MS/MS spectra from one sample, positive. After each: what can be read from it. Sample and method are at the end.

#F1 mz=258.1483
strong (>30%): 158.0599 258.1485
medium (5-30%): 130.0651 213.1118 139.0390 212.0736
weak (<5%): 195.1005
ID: Fragment formulas: 158.0599 C10H8NO+, 130.0651 C9H8N+. Ion C16H20NO2+, likely [M+H]+ of C16H19NO2; structure open. Elutes at 3.7 min.

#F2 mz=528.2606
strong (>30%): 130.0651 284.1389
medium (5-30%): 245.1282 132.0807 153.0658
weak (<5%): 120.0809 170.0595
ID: Assigned ions: 284.1389 C16H18N3O2+, 245.1282 C14H17N2O2+, 130.0651 C9H8N+. The ion is C30H34N5O4+. Class: Carboxylic acids and derivatives. Elutes at 3.8 min.

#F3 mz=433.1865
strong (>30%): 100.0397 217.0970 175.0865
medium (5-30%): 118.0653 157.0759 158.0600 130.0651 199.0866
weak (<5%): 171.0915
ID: Main product ions: 217.0970 C12H13N2O2+, 175.0865 C10H11N2O+, 158.0600 C10H8NO+, 157.0759 C10H9N2+, 118.0653 C8H8N+, 100.0397 C4H6NO2+. The ion is C24H25N4O4+. Elutes at 3.8 min.

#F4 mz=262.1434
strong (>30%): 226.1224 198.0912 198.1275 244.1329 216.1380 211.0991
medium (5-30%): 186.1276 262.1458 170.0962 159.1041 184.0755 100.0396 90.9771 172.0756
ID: Peaks explained: 244.1329 C15H18NO2+, 226.1224 C15H16NO+, 198.1275 C14H16N+, 198.0912 C13H12NO+. Ion C15H20NO3+, likely [M+H]+ of C15H19NO3; structure open. Elutes at 4.0 min.

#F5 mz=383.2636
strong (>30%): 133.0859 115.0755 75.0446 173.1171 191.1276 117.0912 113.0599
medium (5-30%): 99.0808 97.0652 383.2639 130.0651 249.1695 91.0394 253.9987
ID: Fragment formulas: 133.0859 C6H13O3+, 115.0755 C6H11O2+, 75.0446 C3H7O2+. Ion C18H39O8+, likely [M+H]+ of C18H38O8; structure open. Class: Organooxygen compounds. Elutes at 4.0 min.

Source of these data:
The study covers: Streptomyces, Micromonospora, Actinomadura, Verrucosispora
Instrument: Q Exactive
Extract: ethyl acetate
Time: 7 days
Medium: medium A1
Method: Q Exactive, C18, positive mode
Material: bacterial culture crude extract
Strain: PTE-023
Project: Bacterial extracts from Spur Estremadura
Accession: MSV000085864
